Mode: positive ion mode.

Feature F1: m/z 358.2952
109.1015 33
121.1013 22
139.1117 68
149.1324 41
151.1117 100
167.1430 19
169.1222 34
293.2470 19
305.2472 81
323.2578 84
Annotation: C20H40NO4+; most likely C20H36O4 as [M+NH4]+. No structure assigned. Confidence 0.92. tR 6.4 min.
Peaks:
- 323.2578: C20H35O3+ loss of H2O + NH3
- 305.2472: C20H33O2+ loss of 2 H2O + NH3
- 293.2470: C19H33O2+ loss of CH7NO2
- 169.1222: C10H17O2+
- 167.1430: C11H19O+
- 151.1117: C10H15O+
- 149.1324: C11H17+
- 139.1117: C9H15O+
- 121.1013: C9H13+
- 109.1015: C8H13+

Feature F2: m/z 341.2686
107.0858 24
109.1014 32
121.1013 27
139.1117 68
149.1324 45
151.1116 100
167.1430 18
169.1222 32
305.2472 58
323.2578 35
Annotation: C20H37O4+; most likely C20H36O4 as [M+H]+. No structure assigned. Confidence 0.87. tR 6.4 min.
Peaks:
- 323.2578: C20H35O3+ loss of H2O
- 305.2472: C20H33O2+ loss of 2 H2O
- 169.1222: C10H17O2+
- 167.1430: C11H19O+
- 151.1116: C10H15O+
- 149.1324: C11H17+
- 139.1117: C9H15O+
- 121.1013: C9H13+
- 109.1014: C8H13+
- 107.0858: C8H11+

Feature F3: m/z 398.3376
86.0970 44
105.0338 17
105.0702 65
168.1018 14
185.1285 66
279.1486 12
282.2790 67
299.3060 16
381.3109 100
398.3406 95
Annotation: Ion formula probably C22H44N3O3+. Confidence 0.83. tR 6.4 min.
Peaks:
- 398.3406: precursor
- 381.3109: C22H41N2O3+ loss of NH3
- 299.3060: C18H39N2O+ loss of C4H5NO2
- 282.2790: C18H36NO+
- 185.1285: C9H17N2O2+
- 168.1018: C9H14NO2+
- 105.0702: C8H9+
- 105.0338: C7H5O+
- 86.0970: C5H12N+

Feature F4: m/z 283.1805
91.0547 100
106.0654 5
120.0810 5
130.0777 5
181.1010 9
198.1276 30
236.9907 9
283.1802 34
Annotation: C18H23N2O+; most likely C18H22N2O as [M+H]+. No structure assigned. Likely class: Benzene and substituted derivatives. Confidence 0.99. tR 6.4 min.
Peaks:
- 283.1802: precursor
- 198.1276: C14H16N+ loss of C4H7NO
- 181.1010: C14H13+
- 120.0810: C8H10N+
- 106.0654: C7H8N+
- 91.0547: C7H7+
Possible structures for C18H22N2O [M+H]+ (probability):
- 0.30 1,1-dibenzyl-3-propylurea, CCCNC(=O)N(Cc1ccccc1)Cc1ccccc1
- 0.30 1,1-dibenzyl-3-propan-2-ylurea, CC(C)NC(=O)N(Cc1ccccc1)Cc1ccccc1
- 0.40 other

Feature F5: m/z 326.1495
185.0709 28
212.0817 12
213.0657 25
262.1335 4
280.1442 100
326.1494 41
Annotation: C18H20N3O3+; most likely C18H19N3O3 as [M+H]+. No structure assigned. Confidence 1.00. tR 6.5 min.
Peaks:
- 326.1494: precursor
- 280.1442: C17H18N3O+ loss of CH2O2
- 262.1335: C17H16N3+ loss of CH2O2 + H2O
- 213.0657: C12H9N2O2+
- 212.0817: C12H10N3O+
- 185.0709: C11H9N2O+
Possible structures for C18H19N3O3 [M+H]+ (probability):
- 0.05 CCC(C)C(NC(=O)c1cc2c(cn1)[nH]c1ccccc12)C(=O)O
- 0.04 CC(C)CC(NC(=O)c1nccc2c1[nH]c1ccccc12)C(=O)O (in silico)
- 0.03 CC(C)CC(NC(=O)c1cc2c(cn1)[nH]c1ccccc12)C(=O)O
- 0.88 other

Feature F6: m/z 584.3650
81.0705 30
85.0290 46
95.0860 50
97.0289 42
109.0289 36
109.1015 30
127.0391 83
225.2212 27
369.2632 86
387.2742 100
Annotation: C27H54NO12+; most likely C27H50O12 as [M+NH4]+. No structure assigned. Confidence 0.99. tR 6.5 min.
Peaks:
- 387.2742: C21H39O6+
- 225.2212: C15H29O+
- 127.0391: C6H7O3+
- 109.1015: C8H13+
- 109.0289: C6H5O2+
- 97.0289: C5H5O2+
- 95.0860: C7H11+
- 85.0290: C4H5O2+
- 81.0705: C6H9+
Possible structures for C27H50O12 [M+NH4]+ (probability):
- 0.44 CC(C)CCCCCCCCCCCC(=O)OCC1OC(OC2OC(CO)C(O)C(O)C2O)C(O)C(O)C1O
- 0.06 CCCCCCCCCCCCCCC(=O)OCC1OC(OC2(CO)OC(CO)C(O)C2O)C(O)C(O)C1O
- 0.03 CC(C)CCCCCCCCCCCC(=O)OC1C(O)C(O)C(O)C(O)C1OC1OC(CO)C(O)C(O)C1O (in silico)
- 0.03 CCCCCCCCCCCCCCC(=O)OCC1(OC2OC(CO)C(O)C(O)C2O)OC(CO)C(O)C1O
- 0.44 other

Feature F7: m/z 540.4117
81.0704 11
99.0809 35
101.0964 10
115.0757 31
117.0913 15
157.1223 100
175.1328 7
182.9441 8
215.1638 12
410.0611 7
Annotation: C27H58NO9+; most likely C27H54O9 as [M+NH4]+. No structure assigned. Likely class: Organooxygen compounds. Confidence 0.95. tR 6.5 min.
Peaks:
- 215.1638: C12H23O3+
- 175.1328: C9H19O3+
- 157.1223: C9H17O2+
- 117.0913: C6H13O2+
- 115.0757: C6H11O2+
- 101.0964: C6H13O+
- 99.0809: C6H11O+
- 81.0704: C6H9+
Possible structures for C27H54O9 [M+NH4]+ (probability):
- 0.20 C=CCOCC(C)OCC(C)OCC(C)OCC(C)OCC(C)OCC(C)OCC(C)OCC(C)O (in silico)
- 0.80 other

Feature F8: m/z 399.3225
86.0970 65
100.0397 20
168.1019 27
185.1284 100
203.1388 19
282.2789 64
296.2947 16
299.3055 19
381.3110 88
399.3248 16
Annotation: C22H43N2O4+; most likely C22H42N2O4 as [M+H]+. No structure assigned. Likely class: Fatty Acyls. Confidence 0.97. tR 6.5 min.
Peaks:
- 399.3248: precursor
- 381.3110: C22H41N2O3+ loss of H2O
- 299.3055: C18H39N2O+
- 296.2947: C19H38NO+
- 282.2789: C18H36NO+
- 203.1388: C9H19N2O3+
- 185.1284: C9H17N2O2+
- 168.1019: C9H14NO2+
- 100.0397: C4H6NO2+
- 86.0970: C5H12N+

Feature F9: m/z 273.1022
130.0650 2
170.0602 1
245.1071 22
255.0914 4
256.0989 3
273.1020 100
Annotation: C18H13N2O+; most likely C18H12N2O as [M+H]+. No structure assigned. Confidence 0.93. tR 6.6 min.
Peaks:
- 273.1020: precursor
- 256.0989: C18H12N2+•
- 255.0914: C18H11N2+ loss of H2O
- 245.1071: C17H13N2+ loss of CO
- 170.0602: C11H8NO+
- 130.0650: C9H8N+
Possible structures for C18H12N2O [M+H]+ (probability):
- 0.17 5,7-dihydroindolo[2,3-b]carbazol-6-ol, Oc1c2[nH]c3ccccc3c2cc2c1[nH]c1ccccc12
- 0.13 O=C1C2=C3Nc4ccccc4C3C=CN2c2ccccc21
- 0.03 Oc1c2[nH]c3ccccc3c2cc2[nH]c3ccccc3c12 (in silico)
- 0.67 other

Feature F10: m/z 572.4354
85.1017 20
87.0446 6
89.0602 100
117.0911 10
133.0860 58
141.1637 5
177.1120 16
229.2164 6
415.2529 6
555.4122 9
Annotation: Level 3: related to the [M+NH4]+ ion of Polidocanol, CCCCCCCCCCCCOCCOCCOCCOCCOCCOCCOCCOCCOCCO, with -C2H4 (-28.0313 Da). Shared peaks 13, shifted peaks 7. Formula C28H58O10, [M+NH4]+. Suggests C2H4 fewer (chain two carbons shorter). Treat the relationship as a lead only. tR 6.6 min.
Peaks:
- 555.4122: C28H59O10+ loss of NH3
- 415.2529: C18H39O10+
- 229.2164: C14H29O2+
- 177.1120: C8H17O4+
- 141.1637: C10H21+
- 133.0860: C6H13O3+
- 117.0911: C6H13O2+
- 89.0602: C4H9O2+
- 87.0446: C4H7O2+
- 85.1017: C6H13+

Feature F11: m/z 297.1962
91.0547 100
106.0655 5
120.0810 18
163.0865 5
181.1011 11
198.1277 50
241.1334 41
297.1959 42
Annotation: The ion is C19H25N2O+. Likely class: Benzene and substituted derivatives. Confidence 1.00. tR 6.6 min.
Peaks:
- 297.1959: precursor
- 241.1334: C15H17N2O+ loss of C4H8
- 198.1277: C14H16N+ loss of C5H9NO
- 181.1011: C14H13+
- 163.0865: C9H11N2O+
- 120.0810: C8H10N+
- 106.0655: C7H8N+
- 91.0547: C7H7+

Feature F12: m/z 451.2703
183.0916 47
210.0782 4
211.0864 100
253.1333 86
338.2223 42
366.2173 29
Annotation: The ion is C26H35N4O3+. Confidence 0.92. tR 6.6 min.
Peaks:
- 366.2173: C22H28N3O2+ loss of C4H7NO
- 338.2223: C21H28N3O+
- 253.1333: C16H17N2O+
- 211.0864: C13H11N2O+
- 183.0916: C12H11N2+

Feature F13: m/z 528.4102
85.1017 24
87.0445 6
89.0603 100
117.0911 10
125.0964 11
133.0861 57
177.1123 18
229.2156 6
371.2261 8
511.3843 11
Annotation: C26H58NO9+; most likely C26H54O9 as [M+NH4]+. No structure assigned. Likely class: Organooxygen compounds. Confidence 0.98. tR 6.7 min.
Peaks:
- 511.3843: C26H55O9+ loss of NH3
- 371.2261: C16H35O9+
- 229.2156: C14H29O2+
- 177.1123: C8H17O4+
- 133.0861: C6H13O3+
- 125.0964: C8H13O+
- 117.0911: C6H13O2+
- 89.0603: C4H9O2+
- 87.0445: C4H7O2+
- 85.1017: C6H13+
Possible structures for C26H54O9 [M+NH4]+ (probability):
- 0.46 CCCCCCCCCCOCCOCCOCCOCCOCCOCCOCCOCCO
- 0.05 CC(C)CCCCCCCOCCOCCOCCOCCOCCOCCOCCOCCO
- 0.49 other

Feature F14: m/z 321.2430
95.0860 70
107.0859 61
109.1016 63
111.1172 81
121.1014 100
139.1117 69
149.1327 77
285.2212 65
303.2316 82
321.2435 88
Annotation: The ion is C20H33O3+. Confidence 1.00. tR 6.7 min.
Peaks:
- 321.2435: precursor
- 303.2316: C20H31O2+ loss of H2O
- 285.2212: C20H29O+ loss of 2 H2O
- 149.1327: C11H17+
- 139.1117: C9H15O+
- 121.1014: C9H13+
- 111.1172: C8H15+
- 109.1016: C8H13+
- 107.0859: C8H11+
- 95.0860: C7H11+

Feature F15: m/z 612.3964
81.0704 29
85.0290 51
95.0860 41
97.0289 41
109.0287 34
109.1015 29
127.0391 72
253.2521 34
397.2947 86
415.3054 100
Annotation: C29H58NO12+; most likely C29H54O12 as [M+NH4]+. No structure assigned. Confidence 0.98. tR 6.7 min.
Peaks:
- 415.3054: C23H43O6+
- 253.2521: C17H33O+
- 127.0391: C6H7O3+
- 109.1015: C8H13+
- 109.0287: C6H5O2+
- 97.0289: C5H5O2+
- 95.0860: C7H11+
- 85.0290: C4H5O2+
- 81.0704: C6H9+

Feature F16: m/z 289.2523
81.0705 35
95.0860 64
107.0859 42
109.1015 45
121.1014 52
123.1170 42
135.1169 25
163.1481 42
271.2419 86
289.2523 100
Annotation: The ion is C20H33O+. Likely class: Prenol lipids. Confidence 1.00. tR 6.7 min.
Peaks:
- 289.2523: precursor
- 271.2419: C20H31+ loss of H2O
- 163.1481: C12H19+
- 135.1169: C10H15+
- 123.1170: C9H15+
- 121.1014: C9H13+
- 109.1015: C8H13+
- 107.0859: C8H11+
- 95.0860: C7H11+
- 81.0705: C6H9+

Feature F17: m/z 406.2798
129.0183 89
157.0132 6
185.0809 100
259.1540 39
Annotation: C20H40NO7+; most likely C20H36O7 as [M+NH4]+. No structure assigned. Confidence 0.99. tR 6.8 min.
Peaks:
- 259.1540: C13H23O5+
- 185.0809: C9H13O4+
- 157.0132: C6H5O5+
- 129.0183: C5H5O4+
Possible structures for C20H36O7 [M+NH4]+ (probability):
- 0.28 CCCCCCOC(=O)C(O)(CC(=O)OCCCC)CC(=O)OCCCC
- 0.15 CCCCCCOC(=O)CC(O)(CC(=O)OCCCC)C(=O)OCCCC (in silico)
- 0.04 tributyl 2-ethoxypropane-1,2,3-tricarboxylate, CCCCOC(=O)CC(CC(=O)OCCCC)(OCC)C(=O)OCCCC
- 0.53 other

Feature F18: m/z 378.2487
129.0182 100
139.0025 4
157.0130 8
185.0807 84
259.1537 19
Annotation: [M+NH4]+, C18H32O7, CCCCOC(=O)CC(O)(CC(=O)OCCCC)C(=O)OCCCC, Tributyl citrate [level 2]. Class: Organic acids and derivatives > Carboxylic acids and derivatives. tR 6.8 min.
Peaks:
- 259.1537: C13H23O5+
- 185.0807: C9H13O4+
- 157.0130: C6H5O5+
- 129.0182: C5H5O4+

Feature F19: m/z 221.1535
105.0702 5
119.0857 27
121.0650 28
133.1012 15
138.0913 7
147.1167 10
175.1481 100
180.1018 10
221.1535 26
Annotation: The ion is C14H21O2+. Confidence 1.00. tR 6.8 min.
Peaks:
- 221.1535: precursor
- 175.1481: C13H19+ loss of CH2O2
- 147.1167: C11H15+ loss of C3H6O2
- 133.1012: C10H13+ loss of C4H8O2
- 121.0650: C8H9O+
- 119.0857: C9H11+
- 105.0702: C8H9+

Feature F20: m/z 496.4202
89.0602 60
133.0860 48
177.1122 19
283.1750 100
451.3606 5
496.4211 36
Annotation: C26H58NO7+; most likely C26H54O7 as [M+NH4]+. No structure assigned. Likely class: Organooxygen compounds. Confidence 0.90. tR 6.8 min.
Peaks:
- 496.4211: precursor
- 451.3606: C24H51O7+ loss of C2H7N
- 283.1750: C12H27O7+
Possible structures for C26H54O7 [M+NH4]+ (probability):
- 0.30 3,6,9,12,15,18-Hexaoxadotriacontan-1-ol, CCCCCCCCCCCCCCOCCOCCOCCOCCOCCOCCO
- 0.07 CCCCCCCCCCCCC(C)OCCOCCOCCOCCOCCOCCO (in silico)
- 0.63 other

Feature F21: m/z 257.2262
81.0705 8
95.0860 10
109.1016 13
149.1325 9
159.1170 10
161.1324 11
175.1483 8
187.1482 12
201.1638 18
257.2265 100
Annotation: The ion is C19H29+. Confidence 1.00. tR 6.8 min.
Peaks:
- 257.2265: precursor
- 201.1638: C15H21+ loss of C4H8
- 187.1482: C14H19+ loss of C5H10
- 175.1483: C13H19+ loss of C6H10
- 161.1324: C12H17+ loss of C7H12
- 159.1170: C12H15+ loss of C7H14
- 149.1325: C11H17+
- 109.1016: C8H13+
- 95.0860: C7H11+
- 81.0705: C6H9+

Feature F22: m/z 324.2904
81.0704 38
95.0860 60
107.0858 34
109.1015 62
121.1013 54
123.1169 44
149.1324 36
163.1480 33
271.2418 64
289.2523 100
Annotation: C20H38NO2+; most likely C20H34O2 as [M+NH4]+. No structure assigned. Confidence 0.97. tR 6.9 min.
Peaks:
- 289.2523: C20H33O+ loss of H2O + NH3
- 271.2418: C20H31+ loss of 2 H2O + NH3
- 163.1480: C12H19+
- 149.1324: C11H17+
- 123.1169: C9H15+
- 121.1013: C9H13+
- 109.1015: C8H13+
- 107.0858: C8H11+
- 95.0860: C7H11+
- 81.0704: C6H9+

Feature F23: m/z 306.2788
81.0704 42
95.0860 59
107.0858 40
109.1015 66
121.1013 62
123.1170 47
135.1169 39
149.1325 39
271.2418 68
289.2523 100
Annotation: The ion is C20H36NO+. Confidence 1.00. tR 6.9 min.
Peaks:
- 289.2523: C20H33O+ loss of NH3
- 271.2418: C20H31+ loss of H2O + NH3
- 149.1325: C11H17+
- 135.1169: C10H15+
- 123.1170: C9H15+
- 121.1013: C9H13+
- 109.1015: C8H13+
- 107.0858: C8H11+
- 95.0860: C7H11+
- 81.0704: C6H9+

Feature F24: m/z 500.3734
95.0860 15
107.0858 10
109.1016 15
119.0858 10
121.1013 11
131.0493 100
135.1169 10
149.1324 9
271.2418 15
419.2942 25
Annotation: C31H50NO4+; most likely C31H46O4 as [M+NH4]+. No structure assigned. Confidence 0.98. tR 6.9 min.
Peaks:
- 419.2942: C29H39O2+ loss of C2H11NO2
- 271.2418: C20H31+
- 149.1324: C11H17+
- 135.1169: C10H15+
- 131.0493: C9H7O+
- 121.1013: C9H13+
- 119.0858: C9H11+
- 109.1016: C8H13+
- 107.0858: C8H11+
- 95.0860: C7H11+

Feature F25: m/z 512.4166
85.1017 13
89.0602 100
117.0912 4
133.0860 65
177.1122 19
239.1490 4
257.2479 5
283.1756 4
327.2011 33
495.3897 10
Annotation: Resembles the [M+NH4]+ spectrum of Polidocanol (CCCCCCCCCCCCOCCOCCOCCOCCOCCOCCOCCOCCOCCO, m/z 600.4681); the precursor differs by -C4H8O2. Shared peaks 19, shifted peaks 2. That gives C26H54O8 ([M+NH4]+). The link is tentative. tR 6.9 min.
Peaks:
- 495.3897: C26H55O8+ loss of NH3
- 327.2011: C14H31O8+
- 283.1756: C12H27O7+
- 257.2479: C16H33O2+
- 239.1490: C10H23O6+
- 177.1122: C8H17O4+
- 133.0860: C6H13O3+
- 117.0912: C6H13O2+
- 89.0602: C4H9O2+
- 85.1017: C6H13+

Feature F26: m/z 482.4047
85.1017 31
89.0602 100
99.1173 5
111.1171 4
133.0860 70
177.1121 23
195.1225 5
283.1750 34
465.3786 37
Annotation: C25H56NO7+; most likely C25H52O7 as [M+NH4]+. No structure assigned. Confidence 0.99. tR 7.0 min.
Peaks:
- 465.3786: C25H53O7+ loss of NH3
- 283.1750: C12H27O7+
- 195.1225: C8H19O5+
- 111.1171: C8H15+
- 99.1173: C7H15+
- 85.1017: C6H13+
Possible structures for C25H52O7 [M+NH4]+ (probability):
- 0.30 CCCCCCCCCCCCCOCCOCCOCCOCCOCCOCCO
- 0.09 CC(C)CCCCCCCCCCOCCOCCOCCOCCOCCOCCO
- 0.61 other

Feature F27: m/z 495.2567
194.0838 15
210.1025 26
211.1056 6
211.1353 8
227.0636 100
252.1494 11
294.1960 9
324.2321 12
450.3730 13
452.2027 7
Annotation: Unassigned. tR 7.1 min.

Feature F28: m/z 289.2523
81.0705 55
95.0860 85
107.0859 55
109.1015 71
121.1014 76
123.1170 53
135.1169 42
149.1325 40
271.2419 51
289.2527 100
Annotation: The ion is C20H33O+. Confidence 1.00. tR 7.2 min.
Peaks:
- 289.2527: precursor
- 271.2419: C20H31+ loss of H2O
- 149.1325: C11H17+
- 135.1169: C10H15+
- 123.1170: C9H15+
- 121.1014: C9H13+
- 109.1015: C8H13+
- 107.0859: C8H11+
- 95.0860: C7H11+
- 81.0705: C6H9+

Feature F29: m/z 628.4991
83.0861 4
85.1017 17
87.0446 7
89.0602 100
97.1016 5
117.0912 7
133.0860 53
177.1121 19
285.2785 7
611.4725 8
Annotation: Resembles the [M+NH4]+ spectrum of Polidocanol (CCCCCCCCCCCCOCCOCCOCCOCCOCCOCCOCCOCCOCCO, m/z 600.4681); the precursor differs by +C2H4. 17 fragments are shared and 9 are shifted. Likely C32H66O10, observed as [M+NH4]+. Likely change: C2H4 more (chain two carbons longer, or two methyls). tR 7.2 min.
Peaks:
- 611.4725: C32H67O10+ loss of NH3
- 285.2785: C18H37O2+
- 177.1121: C8H17O4+
- 133.0860: C6H13O3+
- 117.0912: C6H13O2+
- 97.1016: C7H13+
- 89.0602: C4H9O2+
- 87.0446: C4H7O2+
- 85.1017: C6H13+
- 83.0861: C6H11+

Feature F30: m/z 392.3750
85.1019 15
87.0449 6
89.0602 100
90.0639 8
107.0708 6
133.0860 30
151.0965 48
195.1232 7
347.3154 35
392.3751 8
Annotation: C22H50NO4+; most likely C22H46O4 as [M+NH4]+. No structure assigned. Likely class: Organooxygen compounds. Confidence 0.98. tR 7.3 min.
Peaks:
- 392.3751: precursor
- 347.3154: C20H43O4+ loss of C2H7N
- 151.0965: C6H15O4+
- 107.0708: C4H11O3+
- 87.0449: C4H7O2+
- 85.1019: C6H13+
Possible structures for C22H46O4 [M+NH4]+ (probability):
- 0.50 2-[2-(2-hexadecoxyethoxy)ethoxy]ethanol, CCCCCCCCCCCCCCCCOCCOCCOCCO
- 0.50 other

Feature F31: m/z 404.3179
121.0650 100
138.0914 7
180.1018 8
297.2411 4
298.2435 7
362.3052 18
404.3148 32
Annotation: C25H42NO3+; most likely C25H41NO3 as [M+H]+. No structure assigned. Confidence 0.90. tR 7.4 min.
Peaks:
- 404.3148: precursor
- 362.3052: C23H40NO2+ loss of C2H2O
- 297.2411: C18H33O3+
- 180.1018: C10H14NO2+
- 138.0914: C8H12NO+
- 121.0650: C8H9O+

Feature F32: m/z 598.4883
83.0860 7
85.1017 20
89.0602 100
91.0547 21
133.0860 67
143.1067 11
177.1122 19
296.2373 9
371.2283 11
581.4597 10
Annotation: The ion is C31H68NO9+. Likely class: Organooxygen compounds. Confidence 1.00. tR 7.5 min.
Peaks:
- 581.4597: C31H65O9+ loss of NH3
- 371.2283: C16H35O9+
- 296.2373: C21H30N+
- 143.1067: C8H15O2+
- 91.0547: C7H7+
- 85.1017: C6H13+
- 83.0860: C6H11+

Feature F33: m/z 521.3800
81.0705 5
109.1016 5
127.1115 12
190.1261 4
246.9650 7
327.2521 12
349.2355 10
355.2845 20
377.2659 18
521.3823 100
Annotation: C29H54NaO6+; most likely C29H54O6 as [M+Na]+. No structure assigned. Likely class: Glycerolipids. Confidence 0.93. tR 7.5 min.
Peaks:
- 521.3823: precursor
- 377.2659: C21H38NaO4+
- 355.2845: C21H39O4+
- 349.2355: C19H34NaO4+
- 127.1115: C8H15O+
- 109.1016: C8H13+
- 81.0705: C6H9+

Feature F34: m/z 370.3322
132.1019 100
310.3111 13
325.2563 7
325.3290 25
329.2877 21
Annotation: The ion is C22H44NO3+. Confidence 1.00. tR 7.6 min.
Peaks:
- 310.3111: C20H40NO+ loss of C2H4O2
- 132.1019: C6H14NO2+

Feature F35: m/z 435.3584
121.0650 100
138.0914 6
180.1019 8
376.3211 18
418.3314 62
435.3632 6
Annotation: The ion is C26H47N2O3+. Confidence 1.00. tR 7.6 min.
Peaks:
- 435.3632: precursor
- 418.3314: C26H44NO3+ loss of NH3
- 376.3211: C24H42NO2+ loss of C2H5NO
- 180.1019: C10H14NO2+
- 138.0914: C8H12NO+
- 121.0650: C8H9O+

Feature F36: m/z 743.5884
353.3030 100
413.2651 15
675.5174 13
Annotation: Unassigned. tR 7.8 min.

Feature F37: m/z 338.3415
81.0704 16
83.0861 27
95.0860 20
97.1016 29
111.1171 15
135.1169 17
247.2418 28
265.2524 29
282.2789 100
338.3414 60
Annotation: The ion is C22H44NO+. Confidence 0.95. tR 7.8 min.
Peaks:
- 338.3414: precursor
- 282.2789: C18H36NO+ loss of C4H8
- 265.2524: C18H33O+ loss of C4H11N
- 135.1169: C10H15+
- 111.1171: C8H15+
- 97.1016: C7H13+
- 95.0860: C7H11+
- 83.0861: C6H11+
- 81.0704: C6H9+

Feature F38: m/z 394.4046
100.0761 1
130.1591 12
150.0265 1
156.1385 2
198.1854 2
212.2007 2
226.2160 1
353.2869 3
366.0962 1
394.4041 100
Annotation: C26H52NO+; most likely C26H51NO as [M+H]+. No structure assigned. Likely class: Fatty Acyls. Confidence 0.94. tR 7.8 min.
Peaks:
- 394.4041: precursor
- 226.2160: C14H28NO+
- 212.2007: C13H26NO+
- 198.1854: C12H24NO+
- 156.1385: C9H18NO+
- 130.1591: C8H20N+
- 100.0761: C5H10NO+
Possible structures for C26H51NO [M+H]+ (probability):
- 0.47 N-octyloctadec-9-enamide, CCCCCCCCC=CCCCCCCCC(=O)NCCCCCCCC
- 0.14 N,N-dibutyloctadec-9-enamide, CCCCCCCCC=CCCCCCCCC(=O)N(CCCC)CCCC
- 0.39 other

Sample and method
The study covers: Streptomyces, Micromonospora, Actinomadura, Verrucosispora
Mass spectrometer: Q Exactive
Study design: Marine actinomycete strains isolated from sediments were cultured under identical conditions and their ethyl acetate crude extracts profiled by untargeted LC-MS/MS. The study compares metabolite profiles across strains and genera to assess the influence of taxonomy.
Preparation in this study: Strains grown 7 days in medium A1 at 30 C, broth extracted with EtOAc, dissolved in MeOH at 2 mg/mL; Vanquish UHPLC, Kinetex C18 column, Q Exactive positive mode DDA.
Material: bacterial culture crude extract
Time: 7 days
Method: Q Exactive, C18, positive mode
Medium: medium A1
Extract: ethyl acetate
Strain: PTE-031
Data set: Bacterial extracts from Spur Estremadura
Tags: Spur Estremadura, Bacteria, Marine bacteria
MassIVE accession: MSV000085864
